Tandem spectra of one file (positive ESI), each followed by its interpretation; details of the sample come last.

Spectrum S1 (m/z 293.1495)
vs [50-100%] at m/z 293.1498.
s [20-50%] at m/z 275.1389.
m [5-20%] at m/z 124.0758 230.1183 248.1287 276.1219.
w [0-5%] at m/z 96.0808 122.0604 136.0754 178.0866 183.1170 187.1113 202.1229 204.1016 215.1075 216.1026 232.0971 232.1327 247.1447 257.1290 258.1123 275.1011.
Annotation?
Composition C15H21N2O4+; not identified further. Estimated probability 1.00. RT = 3.1 min.
Structure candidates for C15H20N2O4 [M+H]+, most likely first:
  0.08 Bripiodionen, CC(C)C1OC(=C2C(=O)C(CC(N)=O)N=C2O)C=CC1C
  0.04 Epiderstatin, CC1CC(C)C(O)=NC1=CC(=O)CC1CC(=O)N=C(O)C1
  0.88 none of these
Fragment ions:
  96.0808 C6H10N+
  122.0604 C7H8NO+
  124.0758 C7H10NO+
  136.0754 C8H10NO+
  178.0866 C10H12NO2+
  183.1170 C14H15+
  187.1113 C13H15O+
  202.1229 C13H16NO+ (C2H5NO3 lost)
  204.1016 C12H14NO2+ (C3H7NO2 lost)
  215.1075 C14H15O2+ (CH6N2O2 lost)
  216.1026 C13H14NO2+ (C2H7NO2 lost)
  230.1183 C14H16NO2+ (CH5NO2 lost)
  232.0971 C13H14NO3+ (C2H7NO lost)
  232.1327 C14H18NO2+ (CH3NO2 lost)
  247.1447 C14H19N2O2+ (CH2O2 lost)
  248.1287 C14H18NO3+ (CH3NO lost)
  257.1290 C15H17N2O2+ (2 H2O lost)
  258.1123 C15H16NO3+ (H2O + NH3 lost)
  275.1389 C15H19N2O3+ (H2O lost)
  276.1219 C15H18NO4+ (NH3 lost)
  293.1498 precursor

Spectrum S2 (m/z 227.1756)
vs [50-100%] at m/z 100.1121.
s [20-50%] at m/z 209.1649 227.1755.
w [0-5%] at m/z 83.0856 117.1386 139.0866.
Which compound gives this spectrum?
Composition C12H23N2O2+; not identified further. Estimated probability 1.00. RT = 2.9 min.
Fragment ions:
  83.0856 C6H11+
  100.1121 C6H14N+
  209.1649 C12H21N2O+ (H2O lost)
  227.1755 precursor

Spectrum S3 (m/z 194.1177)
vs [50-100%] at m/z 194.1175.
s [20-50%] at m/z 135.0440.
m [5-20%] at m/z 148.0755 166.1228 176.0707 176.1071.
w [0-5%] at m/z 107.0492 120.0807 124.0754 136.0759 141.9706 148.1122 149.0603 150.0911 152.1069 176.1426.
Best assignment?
Likely formula C11H15NO2 ([M+H]+, ion C11H16NO2+). Estimated probability 0.82. RT = 3.1 min.
Structure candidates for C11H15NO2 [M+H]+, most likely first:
  0.07 2-phenyl-2-(propylamino)acetic acid, CCCNC(C(=O)O)c1ccccc1
  0.07 2-phenyl-2-(trimethylazaniumyl)acetate, C[N+](C)(C)C(C(=O)[O-])c1ccccc1
  0.86 none of these
Fragment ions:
  107.0492 C7H7O+ (C4H9NO lost)
  120.0807 C8H10N+ (C3H6O2 lost)
  135.0440 C8H7O2+ (C3H9N lost)
  136.0759 C8H10NO+ (C3H6O lost)
  148.0755 C9H10NO+ (C2H6O lost)
  148.1122 C10H14N+ (CH2O2 lost)
  150.0911 C9H12NO+ (C2H4O lost)
  152.1069 C9H14NO+ (C2H2O lost)
  166.1228 C10H16NO+ (CO lost)
  176.1071 C11H14NO+ (H2O lost)
  194.1175 precursor

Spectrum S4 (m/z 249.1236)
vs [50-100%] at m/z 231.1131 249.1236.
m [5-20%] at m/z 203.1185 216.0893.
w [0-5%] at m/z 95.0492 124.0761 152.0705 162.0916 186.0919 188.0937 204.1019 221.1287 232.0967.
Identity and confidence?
Likely formula C13H16N2O3 ([M+H]+, ion C13H17N2O3+). Estimated probability 0.74. RT = 2.8 min.
Structure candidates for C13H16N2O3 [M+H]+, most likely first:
  0.07 CC1=C(N2CC2)C(=O)C(CCO)=C(N2CC2)C1=O
  0.07 Cc1c(CO)c2c(n1C)C(=O)C=C(N(C)C)C2=O
  0.86 none of these
Fragment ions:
  203.1185 C12H15N2O+ (CH2O2 lost)
  231.1131 C13H15N2O2+ (H2O lost)
  249.1236 precursor

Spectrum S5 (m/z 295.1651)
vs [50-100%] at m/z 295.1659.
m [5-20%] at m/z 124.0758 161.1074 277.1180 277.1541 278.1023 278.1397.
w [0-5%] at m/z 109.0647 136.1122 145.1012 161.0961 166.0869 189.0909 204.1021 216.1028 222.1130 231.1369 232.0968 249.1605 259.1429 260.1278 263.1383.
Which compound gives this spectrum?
Composition C15H23N2O4+; not identified further. Estimated probability 0.96. RT = 3.1 min.
Fragment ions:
  109.0647 C7H9O+
  124.0758 C7H10NO+
  136.1122 C9H14N+
  145.1012 C11H13+
  161.0961 C11H13O+
  161.1074 C10H13N2+
  166.0869 C9H12NO2+
  189.0909 C12H13O2+
  204.1021 C12H14NO2+ (C3H9NO2 lost)
  216.1028 C13H14NO2+ (C2H9NO2 lost)
  222.1130 C12H16NO3+ (C3H7NO lost)
  232.0968 C13H14NO3+ (C2H9NO lost)
  249.1605 C14H21N2O2+ (CH2O2 lost)
  260.1278 C15H18NO3+ (H2O + NH3 lost)
  263.1383 C14H19N2O3+ (CH4O lost)
  277.1541 C15H21N2O3+ (H2O lost)
  278.1397 C15H20NO4+ (NH3 lost)
  295.1659 precursor

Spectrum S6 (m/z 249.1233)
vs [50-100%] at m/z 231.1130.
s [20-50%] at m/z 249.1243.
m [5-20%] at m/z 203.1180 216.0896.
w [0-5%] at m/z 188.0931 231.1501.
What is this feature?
Likely formula C13H16N2O3 ([M+H]+, ion C13H17N2O3+). Estimated probability 0.74. RT = 2.9 min.
Structure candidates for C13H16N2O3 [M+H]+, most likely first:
  0.07 CC1=C(N2CC2)C(=O)C(CCO)=C(N2CC2)C1=O
  0.07 Cc1c(CO)c2c(n1C)C(=O)C=C(N(C)C)C2=O
  0.86 none of these
Fragment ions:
  203.1180 C12H15N2O+ (CH2O2 lost)
  231.1130 C13H15N2O2+ (H2O lost)
  249.1243 precursor

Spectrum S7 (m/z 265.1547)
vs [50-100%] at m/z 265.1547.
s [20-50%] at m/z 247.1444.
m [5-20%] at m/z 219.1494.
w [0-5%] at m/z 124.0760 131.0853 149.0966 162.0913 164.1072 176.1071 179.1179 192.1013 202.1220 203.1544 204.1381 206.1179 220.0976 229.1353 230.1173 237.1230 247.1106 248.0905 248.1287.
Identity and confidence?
Composition C14H21N2O3+; not identified further. Estimated probability 1.00. RT = 3.1 min.
Fragment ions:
  124.0760 C7H10NO+
  162.0913 C10H12NO+
  192.1013 C11H14NO2+ (C3H7NO lost)
  202.1220 C13H16NO+ (CH5NO2 lost)
  203.1544 C13H19N2+ (CH2O3 lost)
  204.1381 C13H18NO+ (CH3NO2 lost)
  219.1494 C13H19N2O+ (CH2O2 lost)
  220.0976 C12H14NO3+ (C2H7N lost)
  247.1444 C14H19N2O2+ (H2O lost)
  248.1287 C14H18NO3+ (NH3 lost)
  265.1547 precursor

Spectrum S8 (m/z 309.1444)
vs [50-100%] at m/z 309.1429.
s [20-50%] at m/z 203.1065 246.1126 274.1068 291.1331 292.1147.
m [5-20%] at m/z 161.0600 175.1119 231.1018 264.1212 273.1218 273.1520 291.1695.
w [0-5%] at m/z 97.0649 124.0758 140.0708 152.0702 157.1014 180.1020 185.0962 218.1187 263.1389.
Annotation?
Composition C15H21N2O5+; not identified further. Estimated probability 0.91. RT = 2.8 min.
Fragment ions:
  97.0649 C6H9O+
  124.0758 C7H10NO+
  140.0708 C7H10NO2+
  152.0702 C8H10NO2+
  157.1014 C12H13+
  161.0600 C10H9O2+
  175.1119 C12H15O+
  180.1020 C10H14NO2+
  185.0962 C13H13O+
  203.1065 C13H15O2+
  231.1018 C14H15O3+ (CH6N2O2 lost)
  246.1126 C14H16NO3+ (CH5NO2 lost)
  263.1389 C14H19N2O3+ (CH2O2 lost)
  274.1068 C15H16NO4+ (H2O + NH3 lost)
  291.1331 C15H19N2O4+ (H2O lost)
  309.1429 precursor

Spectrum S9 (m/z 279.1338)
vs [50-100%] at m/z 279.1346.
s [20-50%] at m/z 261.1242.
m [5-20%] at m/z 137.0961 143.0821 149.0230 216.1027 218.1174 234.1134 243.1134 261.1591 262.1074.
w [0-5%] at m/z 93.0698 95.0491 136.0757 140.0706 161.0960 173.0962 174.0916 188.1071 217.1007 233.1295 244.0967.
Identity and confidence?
Likely formula C14H18N2O4 ([M+H]+, ion C14H19N2O4+). Estimated probability 0.77. RT = 2.9 min.
Fragment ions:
  93.0698 C7H9+
  95.0491 C6H7O+
  136.0757 C8H10NO+
  137.0961 C9H13O+
  140.0706 C7H10NO2+
  143.0821 C6H11N2O2+
  149.0230 C8H5O3+
  161.0960 C11H13O+
  173.0962 C12H13O+
  174.0916 C11H12NO+
  188.1071 C12H14NO+ (C2H5NO3 lost)
  216.1027 C13H14NO2+ (CH5NO2 lost)
  218.1174 C13H16NO2+ (CH3NO2 lost)
  234.1134 C13H16NO3+ (CH3NO lost)
  243.1134 C14H15N2O2+ (2 H2O lost)
  244.0967 C14H14NO3+ (H2O + NH3 lost)
  261.1242 C14H17N2O3+ (H2O lost)
  262.1074 C14H16NO4+ (NH3 lost)
  279.1346 precursor

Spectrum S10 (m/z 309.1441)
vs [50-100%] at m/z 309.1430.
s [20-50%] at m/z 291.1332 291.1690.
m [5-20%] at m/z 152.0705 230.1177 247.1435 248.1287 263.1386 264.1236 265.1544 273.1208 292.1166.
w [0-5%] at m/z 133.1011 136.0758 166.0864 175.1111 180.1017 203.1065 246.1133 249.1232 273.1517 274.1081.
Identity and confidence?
Composition C15H21N2O5+; not identified further. Estimated probability 1.00. RT = 3.1 min.
Fragment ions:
  133.1011 C10H13+
  136.0758 C8H10NO+
  152.0705 C8H10NO2+
  166.0864 C9H12NO2+
  175.1111 C12H15O+
  180.1017 C10H14NO2+
  203.1065 C13H15O2+
  230.1177 C14H16NO2+ (CH5NO3 lost)
  246.1133 C14H16NO3+ (CH5NO2 lost)
  247.1435 C14H19N2O2+ (CH2O3 lost)
  248.1287 C14H18NO3+ (CH3NO2 lost)
  249.1232 C13H17N2O3+ (C2H4O2 lost)
  263.1386 C14H19N2O3+ (CH2O2 lost)
  264.1236 C14H18NO4+ (CH3NO lost)
  265.1544 C14H21N2O3+ (CO2 lost)
  274.1081 C15H16NO4+ (H2O + NH3 lost)
  291.1332 C15H19N2O4+ (H2O lost)
  309.1430 precursor

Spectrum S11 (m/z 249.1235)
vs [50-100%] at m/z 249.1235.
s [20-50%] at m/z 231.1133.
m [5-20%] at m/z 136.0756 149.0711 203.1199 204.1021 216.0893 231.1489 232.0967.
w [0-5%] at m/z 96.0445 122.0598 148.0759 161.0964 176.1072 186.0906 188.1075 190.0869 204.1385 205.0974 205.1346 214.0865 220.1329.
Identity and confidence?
Composition C13H17N2O3+; not identified further. Estimated probability 1.00. RT = 3.0 min.
Fragment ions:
  136.0756 C8H10NO+
  149.0711 C8H9N2O+
  186.0906 C12H12NO+ (CH5NO2 lost)
  190.0869 C11H12NO2+ (C2H5NO lost)
  204.1021 C12H14NO2+ (CH3NO lost)
  205.0974 C11H13N2O2+ (C2H4O lost)
  214.0865 C13H12NO2+ (H2O + NH3 lost)
  216.0893 C12H12N2O2+•
  231.1133 C13H15N2O2+ (H2O lost)
  232.0967 C13H14NO3+ (NH3 lost)
  249.1235 precursor

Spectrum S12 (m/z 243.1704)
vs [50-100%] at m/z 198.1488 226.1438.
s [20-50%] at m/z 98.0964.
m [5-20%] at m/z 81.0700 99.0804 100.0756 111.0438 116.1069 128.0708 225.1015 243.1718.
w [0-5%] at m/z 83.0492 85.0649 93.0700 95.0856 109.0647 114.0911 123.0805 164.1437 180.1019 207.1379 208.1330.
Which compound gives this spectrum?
Composition C12H23N2O3+; not identified further. Estimated probability 1.00. RT = 3.1 min.
Structure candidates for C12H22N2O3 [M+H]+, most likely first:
  0.11 NC(=O)CCCCC(=O)NCCCCCC=O (in silico)
  0.89 none of these
Fragment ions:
  81.0700 C6H9+
  98.0964 C6H12N+
  99.0804 C6H11O+
  100.0756 C5H10NO+
  111.0438 C6H7O2+
  116.1069 C6H14NO+
  128.0708 C6H10NO2+
  198.1488 C11H20NO2+ (CH3NO lost)
  208.1330 C12H18NO2+ (H2O + NH3 lost)
  226.1438 C12H20NO3+ (NH3 lost)
  243.1718 precursor

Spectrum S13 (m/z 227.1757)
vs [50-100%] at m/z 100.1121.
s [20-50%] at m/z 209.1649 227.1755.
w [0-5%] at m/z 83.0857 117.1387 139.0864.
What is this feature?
Composition C12H23N2O2+; not identified further. Estimated probability 1.00. RT = 3.0 min.
Fragment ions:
  83.0857 C6H11+
  100.1121 C6H14N+
  209.1649 C12H21N2O+ (H2O lost)
  227.1755 precursor

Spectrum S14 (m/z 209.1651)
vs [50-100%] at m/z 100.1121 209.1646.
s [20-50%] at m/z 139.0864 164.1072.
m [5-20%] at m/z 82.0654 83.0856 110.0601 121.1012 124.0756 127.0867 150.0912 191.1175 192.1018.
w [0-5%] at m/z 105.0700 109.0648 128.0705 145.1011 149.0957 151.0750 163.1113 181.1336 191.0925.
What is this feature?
Composition C12H21N2O+; not identified further. Estimated probability 0.96. RT = 2.9 min.
Fragment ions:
  82.0654 C5H8N+
  83.0856 C6H11+
  100.1121 C6H14N+
  105.0700 C8H9+
  110.0601 C6H8NO+ (C6H13N lost)
  121.1012 C9H13+ (C3H8N2O lost)
  124.0756 C7H10NO+ (C5H11N lost)
  127.0867 C6H11N2O+ (C6H10 lost)
  139.0864 C7H11N2O+ (C5H10 lost)
  145.1011 C11H13+ (CH8N2O lost)
  149.0957 C10H13O+ (C2H8N2 lost)
  150.0912 C9H12NO+ (C3H9N lost)
  163.1113 C11H15O+ (CH6N2 lost)
  164.1072 C10H14NO+ (C2H7N lost)
  209.1646 precursor

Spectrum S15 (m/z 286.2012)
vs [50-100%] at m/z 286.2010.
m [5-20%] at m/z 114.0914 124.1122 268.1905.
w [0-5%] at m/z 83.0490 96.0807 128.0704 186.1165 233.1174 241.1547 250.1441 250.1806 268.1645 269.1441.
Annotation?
Composition C15H28NO4+; not identified further. Estimated probability 0.99. RT = 3.1 min.
Fragment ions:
  83.0490 C5H7O+
  96.0807 C6H10N+
  114.0914 C6H12NO+
  124.1122 C8H14N+
  128.0704 C6H10NO2+
  250.1806 C15H24NO2+ (2 H2O lost)
  268.1905 C15H26NO3+ (H2O lost)
  286.2010 precursor

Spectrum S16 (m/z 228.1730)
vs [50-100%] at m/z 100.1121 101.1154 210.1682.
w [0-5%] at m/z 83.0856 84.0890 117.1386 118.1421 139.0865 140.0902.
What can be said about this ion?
No confident match or formula. RT = 2.9 min

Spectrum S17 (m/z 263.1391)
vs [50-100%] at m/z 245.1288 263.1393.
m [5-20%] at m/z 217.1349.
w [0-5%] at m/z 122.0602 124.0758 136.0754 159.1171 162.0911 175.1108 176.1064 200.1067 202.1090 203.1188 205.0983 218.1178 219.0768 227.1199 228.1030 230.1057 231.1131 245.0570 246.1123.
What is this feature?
Composition C14H19N2O3+; not identified further. Estimated probability 1.00. RT = 3.1 min.
Fragment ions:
  124.0758 C7H10NO+
  162.0911 C10H12NO+
  218.1178 C13H16NO2+ (CH3NO lost)
  219.0768 C11H11N2O3+ (C3H8 lost)
  245.1288 C14H17N2O2+ (H2O lost)
  246.1123 C14H16NO3+ (NH3 lost)
  263.1393 precursor

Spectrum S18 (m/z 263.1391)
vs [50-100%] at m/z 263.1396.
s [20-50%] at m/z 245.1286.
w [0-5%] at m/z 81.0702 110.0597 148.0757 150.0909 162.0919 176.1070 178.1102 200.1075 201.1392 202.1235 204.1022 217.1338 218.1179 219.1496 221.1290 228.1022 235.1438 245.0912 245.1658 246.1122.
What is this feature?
Composition C14H19N2O3+; not identified further. Estimated probability 1.00. RT = 3.0 min.
Fragment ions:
  176.1070 C11H14NO+ (C3H5NO2 lost)
  200.1075 C13H14NO+ (CH5NO2 lost)
  204.1022 C12H14NO2+ (C2H5NO lost)
  217.1338 C13H17N2O+ (CH2O2 lost)
  218.1179 C13H16NO2+ (CH3NO lost)
  245.1286 C14H17N2O2+ (H2O lost)
  246.1122 C14H16NO3+ (NH3 lost)
  263.1396 precursor

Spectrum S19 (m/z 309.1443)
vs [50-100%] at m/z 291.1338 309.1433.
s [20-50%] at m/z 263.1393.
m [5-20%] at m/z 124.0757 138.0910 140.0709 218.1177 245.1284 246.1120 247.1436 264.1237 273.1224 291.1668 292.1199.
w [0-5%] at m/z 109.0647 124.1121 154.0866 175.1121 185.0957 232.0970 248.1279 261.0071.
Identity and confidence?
Composition C15H21N2O5+; not identified further. Estimated probability 0.99. RT = 3.0 min.
Fragment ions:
  109.0647 C7H9O+
  124.0757 C7H10NO+
  124.1121 C8H14N+
  138.0910 C8H12NO+
  140.0709 C7H10NO2+
  154.0866 C8H12NO2+
  218.1177 C13H16NO2+ (C2H5NO3 lost)
  245.1284 C14H17N2O2+ (CH2O2 + H2O lost)
  246.1120 C14H16NO3+ (CH5NO2 lost)
  247.1436 C14H19N2O2+ (CH2O3 lost)
  263.1393 C14H19N2O3+ (CH2O2 lost)
  264.1237 C14H18NO4+ (CH3NO lost)
  273.1224 C15H17N2O3+ (2 H2O lost)
  291.1338 C15H19N2O4+ (H2O lost)
  309.1433 precursor

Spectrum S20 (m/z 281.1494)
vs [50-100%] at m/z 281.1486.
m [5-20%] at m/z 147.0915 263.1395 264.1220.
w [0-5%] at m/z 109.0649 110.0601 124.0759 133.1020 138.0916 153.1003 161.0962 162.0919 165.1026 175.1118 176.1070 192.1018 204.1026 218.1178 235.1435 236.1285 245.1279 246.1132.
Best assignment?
Composition C14H21N2O4+; not identified further. Estimated probability 0.91. RT = 2.8 min.
Fragment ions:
  109.0649 C7H9O+
  110.0601 C6H8NO+
  124.0759 C7H10NO+
  133.1020 C10H13+
  138.0916 C8H12NO+
  147.0915 C9H11N2+
  161.0962 C11H13O+
  162.0919 C10H12NO+
  165.1026 C9H13N2O+
  175.1118 C12H15O+
  176.1070 C11H14NO+
  192.1018 C11H14NO2+ (C3H7NO2 lost)
  204.1026 C12H14NO2+ (C2H7NO2 lost)
  218.1178 C13H16NO2+ (CH5NO2 lost)
  235.1435 C13H19N2O2+ (CH2O2 lost)
  236.1285 C13H18NO3+ (CH3NO lost)
  245.1279 C14H17N2O2+ (2 H2O lost)
  246.1132 C14H16NO3+ (H2O + NH3 lost)
  263.1395 C14H19N2O3+ (H2O lost)
  264.1220 C14H18NO4+ (NH3 lost)
  281.1486 precursor

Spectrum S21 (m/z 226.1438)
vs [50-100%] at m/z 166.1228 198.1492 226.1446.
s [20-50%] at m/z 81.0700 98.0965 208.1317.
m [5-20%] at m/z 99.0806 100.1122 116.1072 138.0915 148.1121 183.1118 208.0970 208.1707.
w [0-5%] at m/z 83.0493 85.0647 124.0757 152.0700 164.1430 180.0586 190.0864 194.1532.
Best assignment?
Composition C12H20NO3+; not identified further. Estimated probability 1.00. RT = 2.9 min.
Fragment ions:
  81.0700 C6H9+
  98.0965 C6H12N+
  99.0806 C6H11O+
  100.1122 C6H14N+
  116.1072 C6H14NO+
  138.0915 C8H12NO+ (C4H8O2 lost)
  148.1121 C10H14N+ (C2H6O3 lost)
  164.1430 C11H18N+ (CH2O3 lost)
  166.1228 C10H16NO+ (C2H4O2 lost)
  198.1492 C11H20NO2+ (CO lost)
  226.1446 precursor

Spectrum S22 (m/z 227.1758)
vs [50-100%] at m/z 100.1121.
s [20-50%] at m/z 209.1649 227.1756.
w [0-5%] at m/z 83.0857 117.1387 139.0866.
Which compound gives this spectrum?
Composition C12H23N2O2+; not identified further. Estimated probability 1.00. RT = 2.8 min.
Fragment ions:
  83.0857 C6H11+
  100.1121 C6H14N+
  209.1649 C12H21N2O+ (H2O lost)
  227.1756 precursor

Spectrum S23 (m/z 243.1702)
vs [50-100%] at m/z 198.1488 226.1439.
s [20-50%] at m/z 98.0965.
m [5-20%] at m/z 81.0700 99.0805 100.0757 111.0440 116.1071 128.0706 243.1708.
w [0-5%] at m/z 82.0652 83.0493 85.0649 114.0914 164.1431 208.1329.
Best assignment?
Composition C12H23N2O3+; not identified further. Estimated probability 1.00. RT = 2.9 min.
Structure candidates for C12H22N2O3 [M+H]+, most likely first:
  0.11 NC(=O)CCCCC(=O)NCCCCCC=O (in silico)
  0.89 none of these
Fragment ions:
  81.0700 C6H9+
  98.0965 C6H12N+
  99.0805 C6H11O+
  100.0757 C5H10NO+
  111.0440 C6H7O2+
  116.1071 C6H14NO+
  128.0706 C6H10NO2+
  198.1488 C11H20NO2+ (CH3NO lost)
  226.1439 C12H20NO3+ (NH3 lost)
  243.1708 precursor

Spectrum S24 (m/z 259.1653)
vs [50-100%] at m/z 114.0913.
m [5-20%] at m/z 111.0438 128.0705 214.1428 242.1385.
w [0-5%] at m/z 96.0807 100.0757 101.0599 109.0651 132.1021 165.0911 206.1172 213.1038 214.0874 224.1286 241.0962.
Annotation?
Likely formula C12H22N2O4 ([M+H]+, ion C12H23N2O4+). Likely class: Fatty Acyls. Estimated probability 0.98. RT = 3.1 min.
Structure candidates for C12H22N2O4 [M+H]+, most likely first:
  0.11 NC(=O)CCCCC(=O)NCCCCCC(=O)O (in silico)
  0.89 none of these
Fragment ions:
  111.0438 C6H7O2+
  114.0913 C6H12NO+
  128.0705 C6H10NO2+
  224.1286 C12H18NO3+ (H2O + NH3 lost)
  242.1385 C12H20NO4+ (NH3 lost)

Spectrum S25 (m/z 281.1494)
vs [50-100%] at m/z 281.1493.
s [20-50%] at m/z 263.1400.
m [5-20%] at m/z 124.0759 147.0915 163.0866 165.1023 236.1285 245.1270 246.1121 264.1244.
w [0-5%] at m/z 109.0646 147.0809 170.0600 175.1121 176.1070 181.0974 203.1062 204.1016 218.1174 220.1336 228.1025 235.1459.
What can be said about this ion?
Ion formula probably C14H21N2O4+. Estimated probability 0.88. RT = 3.0 min.
Fragment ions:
  109.0646 C7H9O+
  124.0759 C7H10NO+
  147.0809 C10H11O+
  147.0915 C9H11N2+
  163.0866 C9H11N2O+
  165.1023 C9H13N2O+
  170.0600 C11H8NO+
  175.1121 C12H15O+
  176.1070 C11H14NO+
  181.0974 C9H13N2O2+
  203.1062 C13H15O2+ (CH6N2O2 lost)
  204.1016 C12H14NO2+ (C2H7NO2 lost)
  218.1174 C13H16NO2+ (CH5NO2 lost)
  220.1336 C13H18NO2+ (CH3NO2 lost)
  228.1025 C14H14NO2+ (2 H2O + NH3 lost)
  236.1285 C13H18NO3+ (CH3NO lost)
  246.1121 C14H16NO3+ (H2O + NH3 lost)
  263.1400 C14H19N2O3+ (H2O lost)
  281.1493 precursor

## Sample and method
Source given for the study: environmental samples
Instrument: Q Exactive
Method: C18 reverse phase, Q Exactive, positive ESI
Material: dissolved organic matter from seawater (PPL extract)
Extract: solid phase extraction (PPL), methanol
Project: Lab ETNP 2017 and 2018
MassIVE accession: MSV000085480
